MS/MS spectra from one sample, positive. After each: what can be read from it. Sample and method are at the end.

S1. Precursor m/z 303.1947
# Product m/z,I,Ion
95.0492,7,C6H7O+
95.0855,9,C7H11+
107.0855,8,C8H11+
119.0855,6,C9H11+
123.0805,21,C8H11O+
133.1012,10,C10H13+
135.1169,7,C10H15+
151.0755,32,C9H11O2+
161.0963,12,C11H13O+
179.1066,13,C11H15O2+
189.1273,12,C13H17O+
197.1169,5,C11H17O3+
207.1380,18,C13H19O2+ (C6H8O lost)
303.1944,100,C19H27O3+ (precursor)
Assignment: Ion formula C19H27O3+; adduct and structure open. Estimated probability 1.00. Elutes at 9.5 min.

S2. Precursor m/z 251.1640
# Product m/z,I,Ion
131.0856,8,C10H11+
145.1011,11,
173.1326,51,C13H17+ (C2H6O3 lost)
191.1432,8,C13H19O+ (C2H4O2 lost)
219.1382,100,C14H19O2+ (CH4O lost)
251.1624,13,C15H23O3+ (precursor)
Assignment: C15H23O3+; most likely C15H22O3 as [M+H]+. No structure assigned. Estimated probability 0.96. Elutes at 9.6 min.
Structure candidates for C15H22O3 [M+H]+, most likely first: 0.06 C=C1C2CCC(C)(C)C1CCC(=O)C2C(=O)OC; 0.04 3-(2-adamantyl)-2-(methoxymethyl)prop-2-enoic acid, COCC(=CC1C2CC3CC(C2)CC1C3)C(=O)O; 0.90 none of these

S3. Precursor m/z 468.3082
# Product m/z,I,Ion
86.0965,18,C5H12N+
104.1070,80,C5H14NO+
124.9999,7,C2H6O4P+
184.0735,100,C5H15NO4P+
450.2984,9,C22H45NO6P+ (H2O lost)
468.3089,19,C22H47NO7P+ (precursor)
Assignment: Lipid: LPC 14:0 (C22H46NO7P, [M+H]+). Elutes at 9.7 min.

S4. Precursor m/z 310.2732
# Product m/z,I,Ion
81.0701,100,C6H9+
86.0602,65,C4H8NO+
93.0699,52,C7H9+
95.0856,65,C7H11+
105.0699,36,C8H9+
107.0855,37,C8H11+
109.1012,29,C8H13+
119.0856,31,C9H11+
121.1012,34,C9H13+
131.0857,39,C10H11+
133.1013,34,C10H13+
135.1170,50,C10H15+
145.1013,39,
292.2631,89,C19H34NO+ (H2O lost)
Assignment: Ion formula C19H36NO2+; adduct and structure open. Estimated probability 1.00. Elutes at 9.6 min.

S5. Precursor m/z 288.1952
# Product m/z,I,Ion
94.0652,6,C6H8N+
106.0652,5,C7H8N+
125.0962,66,C8H13O+
146.0965,42,C10H12N+
162.1279,19,C11H16N+
164.1072,25,C10H14NO+
172.1120,13,C12H14N+
200.1434,100,C14H18N+ (C4H8O2 lost)
218.1542,59,C14H20NO+ (C4H6O lost)
232.1696,20,C15H22NO+ (C3H4O lost)
288.1958,27,C18H26NO2+ (precursor)
Assignment: Ion formula C18H26NO2+; adduct and structure open. Estimated probability 0.99. Elutes at 9.7 min.

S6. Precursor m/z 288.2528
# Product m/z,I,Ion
79.0544,6,
81.0701,6,C6H9+
88.0758,50,C4H10NO+
93.0701,10,
95.0856,6,C7H11+
106.0864,100,C4H12NO2+
109.1012,6,C8H13+
112.1120,18,
125.1201,8,
138.1279,12,
148.1121,10,
164.1434,5,
166.1590,22,
227.2009,25,C14H27O2+ (C2H7NO lost)
Assignment: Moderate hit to Lauryl diethanolamide, CCCCCCCCCCCC(=O)N(CCO)CCO; C16H33NO3 as [M+H]+. The formula is firmer than the structure. Chain, branch and double-bond positions are not determined. Compound class: Lipids and lipid-like molecules > Fatty Acyls. Elutes at 9.7 min.

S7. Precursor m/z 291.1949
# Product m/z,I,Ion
107.0857,7,C8H11+
133.1013,10,C10H13+
171.1170,8,C13H15+
175.1118,15,C12H15O+
203.1431,11,C14H19O+ (C4H8O2 lost)
211.1486,7,C16H19+ (C2H8O3 lost)
213.1637,13,C16H21+ (C2H6O3 lost)
215.1433,6,C15H19O+ (C3H8O2 lost)
229.1586,14,C16H21O+ (C2H6O2 lost)
231.1390,7,
231.1743,30,C16H23O+ (C2H4O2 lost)
255.1745,15,C18H23O+ (2 H2O lost)
273.1847,100,C18H25O2+ (H2O lost)
291.1946,45,C18H27O3+ (precursor)
Assignment: C18H27O3+; most likely C18H26O3 as [M+H]+. No structure assigned. Estimated probability 0.97. Elutes at 9.1 min.

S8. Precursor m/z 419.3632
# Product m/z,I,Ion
81.0700,5,C6H9+
95.0855,9,C7H11+
105.0699,71,C8H9+
107.0853,5,C8H11+
109.1014,5,C8H13+
117.0699,33,C9H9+
119.0859,8,C9H11+
131.0856,37,C10H11+
143.0856,7,C11H11+
145.1012,14,
159.1168,10,C12H15+
355.2990,16,C25H39O+ (CH8N2O lost)
384.3263,100,C26H42NO+ (H2O + NH3 lost)
401.3523,28,C26H45N2O+ (H2O lost)
Assignment: C26H47N2O2+; most likely C26H46N2O2 as [M+H]+. No structure assigned. Estimated probability 0.84. Elutes at 9.6 min.

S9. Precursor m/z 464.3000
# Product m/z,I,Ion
106.0499,55,C3H8NO3+
107.0855,64,C8H11+
109.1012,100,C8H13+
121.1011,84,C9H13+
135.1167,99,C10H15+
147.1169,59,C11H15+
151.1118,78,C10H15O+
159.1168,62,C12H15+
162.0760,66,C6H12NO4+
171.1170,53,C13H15+
173.1326,42,C13H17+
185.1327,53,C14H17+
428.2800,88,C26H38NO4+ (2 H2O lost)
446.2895,61,C26H40NO5+ (H2O lost)
Assignment: Ion formula C26H42NO6+; adduct and structure open. Estimated probability 1.00. Elutes at 9.3 min.

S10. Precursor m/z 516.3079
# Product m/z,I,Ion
86.0965,20,C5H12N+
104.1070,80,C5H14NO+
124.9998,8,C2H6O4P+
184.0734,100,C5H15NO4P+
498.2986,7,C26H45NO6P+ (H2O lost)
516.3089,14,C26H47NO7P+ (precursor)
Assignment: Lipid: LPC 18:4 (C26H46NO7P, [M+H]+). Elutes at 9.5 min.

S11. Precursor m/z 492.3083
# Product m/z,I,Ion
86.0965,19,C5H12N+
104.1070,76,C5H14NO+
124.9999,7,C2H6O4P+
184.0734,100,C5H15NO4P+
474.2968,8,C24H45NO6P+ (H2O lost)
492.3106,16,C24H47NO7P+ (precursor)
Assignment: lysophosphatidylcholine; LPC 16:2; C24H46NO7P; [M+H]+. Elutes at 9.5 min.

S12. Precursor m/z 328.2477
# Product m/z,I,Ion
95.0857,5,
99.0804,4,
140.1070,28,C8H14NO+
141.0911,5,
158.1177,100,C8H16NO2+
176.1282,45,C8H18NO3+
310.2372,13,C18H32NO3+ (H2O lost)
328.2482,34,C18H34NO4+ (precursor)
Assignment: C18H33NO4, [M+H]+: CC(C)CC1NC(=O)CCCCCCCC(C)OC(=O)CC1O or an isomer (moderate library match). Elutes at 8.8 min.

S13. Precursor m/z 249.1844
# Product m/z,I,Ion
93.0699,24,C7H9+
95.0855,15,C7H11+
107.0855,28,C8H11+
119.0852,12,C9H11+
121.1012,48,C9H13+
133.1011,18,C10H13+
135.1167,38,C10H15+
147.1169,14,C11H15+
149.0961,12,C10H13O+
189.1638,13,C14H21+ (C2H4O2 lost)
213.1637,15,C16H21+ (2 H2O lost)
217.1226,12,
231.1740,18,C16H23O+ (H2O lost)
249.1846,100,C16H25O2+ (precursor)
Assignment: Ion formula C16H25O2+; adduct and structure open. Estimated probability 1.00. Elutes at 9.2 min.

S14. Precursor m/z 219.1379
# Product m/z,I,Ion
121.0649,7,C8H9O+ (C6H10O lost)
149.0596,5,C9H9O2+ (C5H10 lost)
149.0963,5,C10H13O+ (C4H6O lost)
159.1170,6,C12H15+ (C2H4O2 lost)
163.0754,16,C10H11O2+ (C4H8 lost)
164.0833,24,C10H12O2+•
173.1327,4,C13H17+ (CH2O2 lost)
177.0910,100,C11H13O2+ (C3H6 lost)
191.1064,8,C12H15O2+ (C2H4 lost)
219.1382,63,C14H19O2+ (precursor)
Assignment: Ion formula C14H19O2+; adduct and structure open. Estimated probability 0.99. Elutes at 8.6 min.
Structure candidates for C14H18O2 [M+H]+, most likely first: 0.07 2,2,7,7-tetramethyl-3,6-dihydrofuro[3,2-g][1]benzofuran, CC1(C)Cc2ccc3c(c2O1)OC(C)(C)C3; 0.05 3,8-dimethyl-2,3,4,7,8,9-hexahydropyrano[2,3-g]chromene, CC1COc2cc3c(cc2C1)OCC(C)C3; 0.04 2,2-dimethyl-7-(2-methylprop-2-enoxy)-3H-1-benzofuran, C=C(C)COc1cccc2c1OC(C)(C)C2; 0.84 none of these

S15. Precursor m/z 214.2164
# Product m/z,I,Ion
81.0700,13,C6H9+
83.0856,8,C6H11+
85.1013,1,C6H13+
95.0855,19,C7H11+
97.1012,6,C7H13+
109.1012,9,C8H13+
123.1168,3,
131.9301,1,
141.0003,1,
149.9403,2,
196.2059,5,C13H26N+ (H2O lost)
214.2166,100,C13H28NO+ (precursor)
Assignment: C13H28NO+; most likely C13H27NO as [M+H]+. No structure assigned. Estimated probability 0.98. Elutes at 8.8 min.
Structure candidates for C13H27NO [M+H]+, most likely first: 0.23 2-aminotridec-4-en-1-ol, CCCCCCCCC=CCC(N)CO; 0.13 13-aminotridecan-2-one, CC(=O)CCCCCCCCCCCN; 0.08 11-(oxiran-2-yl)undecan-1-amine, NCCCCCCCCCCCC1CO1; 0.56 none of these

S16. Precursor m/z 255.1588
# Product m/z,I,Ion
95.0855,5,C7H11+
109.1012,16,C8H13+
137.0962,6,C9H13O+
139.0754,12,C8H11O2+
149.1326,11,C11H17+
151.1482,10,C11H19+
167.1431,8,C11H19O+ (C3H4O3 lost)
191.1433,4,C13H19O+ (CH2O2 + H2O lost)
193.1589,4,C13H21O+ (CH2O3 lost)
195.1380,100,C12H19O2+ (C2H4O2 lost)
255.1583,9,C14H23O4+ (precursor)
Assignment: Ion formula C14H23O4+; adduct and structure open. Estimated probability 0.99. Elutes at 8.4 min.

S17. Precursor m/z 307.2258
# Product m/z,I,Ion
79.0545,42,C6H7+
81.0701,76,C6H9+
93.0699,69,C7H9+
95.0856,60,C7H11+
107.0855,48,C8H11+
109.1012,36,C8H13+
121.1013,77,C9H13+
135.1169,55,C10H15+
145.1015,35,
149.1325,39,C11H17+
159.1166,41,C12H15+
215.1796,79,C16H23+ (C3H8O3 lost)
289.1796,42,
307.2265,100,C19H31O3+ (precursor)
Assignment: Ion formula C19H31O3+; adduct and structure open. Estimated probability 0.96. Elutes at 9.5 min.

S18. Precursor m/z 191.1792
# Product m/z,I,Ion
79.0545,6,C6H7+
83.0857,20,C6H11+
91.0543,17,C7H7+
93.0699,22,C7H9+ (C7H14 lost)
105.0699,13,C8H9+ (C6H14 lost)
107.0855,51,C8H11+ (C6H12 lost)
117.0697,5,
119.0856,30,C9H11+ (C5H12 lost)
121.1012,36,C9H13+ (C5H10 lost)
133.1012,10,C10H13+ (C4H10 lost)
135.1168,100,C10H15+ (C4H8 lost)
145.1015,5,
149.1325,13,C11H17+ (C3H6 lost)
191.1793,21,C14H23+ (precursor)
Assignment: Ion formula C14H23+; adduct and structure open. May be an in-source fragment. Estimated probability 1.00. Elutes at 9.6 min.

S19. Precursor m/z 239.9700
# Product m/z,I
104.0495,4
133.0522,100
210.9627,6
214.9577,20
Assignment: Unknown. Elutes at 9.0 min.

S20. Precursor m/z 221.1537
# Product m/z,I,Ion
95.0855,3,C7H11+
105.0699,4,C8H9+
119.0856,7,C9H11+
121.1014,3,C9H13+
133.1011,14,C10H13+ (C4H8O2 lost)
147.1169,3,C11H15+ (C3H6O2 lost)
151.0753,6,C9H11O2+ (C5H10 lost)
161.0964,5,C11H13O+ (C3H8O lost)
161.1326,35,C12H17+ (C2H4O2 lost)
165.0908,3,C10H13O2+ (C4H8 lost)
175.1482,4,C13H19+ (CH2O2 lost)
179.1429,3,C12H19O+ (C2H2O lost)
203.1433,3,C14H19O+ (H2O lost)
221.1538,100,C14H21O2+ (precursor)
Assignment: Ion formula C14H21O2+; adduct and structure open. Estimated probability 1.00. Elutes at 9.6 min.

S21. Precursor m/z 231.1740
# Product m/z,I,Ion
91.0542,13,C7H7+
105.0699,20,C8H9+
117.0698,7,C9H9+
119.0855,11,C9H11+
121.1012,7,C9H13+
131.0855,16,C10H11+
133.1012,25,C10H13+ (C6H10O lost)
145.1012,14,
147.1168,31,C11H15+ (C5H8O lost)
157.1013,7,C12H13+ (C4H10O lost)
171.1168,13,C13H15+ (C3H8O lost)
185.1324,6,C14H17+ (C2H6O lost)
213.1638,52,C16H21+ (H2O lost)
231.1744,100,C16H23O+ (precursor)
Assignment: Ion formula C16H23O+; adduct and structure open. Estimated probability 1.00. Elutes at 9.3 min.

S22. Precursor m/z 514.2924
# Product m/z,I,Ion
86.0965,24,C5H12N+
104.1070,86,C5H14NO+
124.9998,11,C2H6O4P+
184.0734,100,C5H15NO4P+
496.2825,8,C26H43NO6P+ (H2O lost)
514.2935,15,C26H45NO7P+ (precursor)
Assignment: LPC 18:5, C26H44NO7P, [M+H]+; lysophosphatidylcholine by its class-specific fragments. Elutes at 9.4 min.

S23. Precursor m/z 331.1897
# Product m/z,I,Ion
107.0856,13,C8H11+
109.1012,35,C8H13+
111.1169,27,C8H15+
151.0757,14,C9H11O2+
159.0805,26,C11H11O+
185.0962,19,C13H13O+
203.0704,13,C12H11O3+
213.1277,9,C15H17O+
229.1220,15,C15H17O2+
267.1745,14,C19H23O+ (CH2O2 + H2O lost)
269.1898,11,C19H25O+ (CH2O3 lost)
285.1843,9,C19H25O2+ (CH2O2 lost)
313.1784,34,
331.1896,100,C20H27O4+ (precursor)
Assignment: Ion formula C20H27O4+; adduct and structure open. Estimated probability 1.00. Elutes at 8.9 min.

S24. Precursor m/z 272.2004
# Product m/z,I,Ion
95.0856,2,C7H11+
109.1013,1,C8H13+
111.0708,1,
117.1339,1,
174.1278,21,C12H16N+ (C6H10O lost)
199.1353,14,C14H17N+•
214.1592,24,C15H20N+ (C3H6O lost)
215.1674,6,C15H21N+•
223.2481,1,
237.1848,2,
254.1916,1,
261.7149,1,
272.2007,100,C18H26NO+ (precursor)
Assignment: Ion formula probably C18H26NO+. Estimated probability 0.84. Elutes at 9.7 min.

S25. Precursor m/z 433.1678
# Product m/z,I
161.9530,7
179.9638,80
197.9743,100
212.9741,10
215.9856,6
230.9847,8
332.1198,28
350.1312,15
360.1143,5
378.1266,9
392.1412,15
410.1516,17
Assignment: Unknown. Elutes at 8.5 min.

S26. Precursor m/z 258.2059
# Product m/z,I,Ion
81.0700,10,C6H9+
83.0857,7,C6H11+
95.0856,9,C7H11+
97.1012,6,C7H13+
107.0855,8,C8H11+
121.1012,6,C9H13+
163.1482,21,C12H19+ (C2H9NO3 lost)
173.1325,9,C13H17+ (CH11NO3 lost)
180.1746,24,C12H22N+ (C2H6O3 lost)
181.1588,10,C12H21O+ (C2H7NO2 lost)
197.9549,8,
226.1803,100,C13H24NO2+ (CH4O lost)
Assignment: C14H28NO3+; most likely C14H27NO3 as [M+H]+. No structure assigned. Likely class: Fatty Acyls. Estimated probability 0.99. Elutes at 9.0 min.
Structure candidates for C14H27NO3 [M+H]+, most likely first: 0.09 COC(=O)CCCCCCCCCCCC(N)=O (in silico); 0.03 14-amino-14-oxotetradecanoic acid, NC(=O)CCCCCCCCCCCCC(=O)O (in silico); 0.88 none of these

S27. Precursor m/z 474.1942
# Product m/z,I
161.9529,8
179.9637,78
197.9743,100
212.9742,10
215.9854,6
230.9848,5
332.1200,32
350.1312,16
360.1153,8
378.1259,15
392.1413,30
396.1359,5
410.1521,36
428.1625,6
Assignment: Not annotated. Elutes at 8.5 min.

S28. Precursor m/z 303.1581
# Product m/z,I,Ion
83.0857,8,C6H11+
151.0752,6,C9H11O2+
161.0595,7,C10H9O2+
161.0963,8,C11H13O+
175.1119,7,C12H15O+
177.0549,6,C10H9O3+
201.0909,18,C13H13O2+
202.0987,20,C13H14O2+•
203.1066,29,C13H15O2+
227.1068,16,C15H15O2+ (C3H8O2 lost)
243.1381,13,C16H19O2+ (C2H4O2 lost)
245.1172,79,C15H17O3+ (C3H6O lost)
261.1481,18,C16H21O3+ (C2H2O lost)
303.1583,100,C18H23O4+ (precursor)
Assignment: Ion formula C18H23O4+; adduct and structure open. Estimated probability 1.00. Elutes at 8.7 min.

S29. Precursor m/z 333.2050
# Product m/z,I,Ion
107.0855,5,C8H11+
157.1012,8,C12H13+
159.1169,5,C12H15+
171.1167,9,C13H15+
173.1324,6,C13H17+
199.1118,7,C14H15O+
213.1279,5,C15H17O+
213.1633,8,C16H21+
217.1223,10,C14H17O2+
259.1326,7,C16H19O3+ (C4H10O lost)
273.1846,11,C18H25O2+ (C2H4O2 lost)
277.1429,13,C16H21O4+ (C4H8 lost)
315.1948,12,C20H27O3+ (H2O lost)
333.2055,100,C20H29O4+ (precursor)
Assignment: Ion formula C20H29O4+; adduct and structure open. Estimated probability 1.00. Elutes at 9.3 min.

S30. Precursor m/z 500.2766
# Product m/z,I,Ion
79.0544,28,C6H7+
81.0700,24,C6H9+
91.0542,33,C7H7+
93.0699,31,C7H9+
95.0855,24,C7H11+
105.0699,21,C8H9+
107.0855,18,C8H11+
117.0699,19,C9H9+
119.0856,24,C9H11+
129.0547,16,C6H9O3+
131.0856,25,C10H11+
133.1012,14,C10H13+
145.1012,15,
359.2585,100,C23H35O3+
Assignment: [M+H]+ of LPE 20:5, C25H42NO7P (rule-based lipid annotation). Elutes at 9.6 min.

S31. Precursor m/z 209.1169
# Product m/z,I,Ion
163.1119,5,C11H15O+ (CH2O2 lost)
191.1067,100,C12H15O2+ (H2O lost)
209.1181,13,C12H17O3+ (precursor)
Assignment: C12H17O3+; most likely C12H16O3 as [M+H]+. No structure assigned. Estimated probability 0.98. Elutes at 9.6 min.

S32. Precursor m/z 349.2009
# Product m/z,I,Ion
126.0218,30,
193.0861,41,C11H13O3+
203.1067,36,C13H15O2+
211.1482,34,C16H19+
219.1018,44,C13H15O3+
221.1172,32,C13H17O3+
229.1227,30,C15H17O2+
247.0961,31,C14H15O4+
257.1535,90,C17H21O2+ (C3H8O3 lost)
275.1643,34,C17H23O3+ (C3H6O2 lost)
285.1840,54,C19H25O2+ (CH2O2 + H2O lost)
313.1790,38,C20H25O3+ (2 H2O lost)
331.1907,55,C20H27O4+ (H2O lost)
349.2004,100,C20H29O5+ (precursor)
Assignment: Ion formula C20H29O5+; adduct and structure open. Estimated probability 1.00. Elutes at 8.9 min.

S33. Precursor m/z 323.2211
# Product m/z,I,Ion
81.0700,27,C6H9+
91.0542,40,C7H7+
105.0699,39,C8H9+
119.0855,38,C9H11+
121.1012,52,C9H13+
131.0855,36,C10H11+
133.1012,100,C10H13+
135.1168,35,C10H15+
145.1012,29,
147.1168,75,C11H15+
171.1169,31,C13H15+
213.1638,91,C16H21+
231.1744,91,C16H23O+ (C3H8O3 lost)
323.2210,48,C19H31O4+ (precursor)
Assignment: Ion formula C19H31O4+; adduct and structure open. Estimated probability 1.00. Elutes at 9.3 min.

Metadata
Source given for the study: environmental samples
Mass spectrometer: Q Exactive
Latitude and longitude as deposited: 34.85 N, 121.59 W
Method: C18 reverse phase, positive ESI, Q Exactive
Material: seawater dissolved organic matter
Extract: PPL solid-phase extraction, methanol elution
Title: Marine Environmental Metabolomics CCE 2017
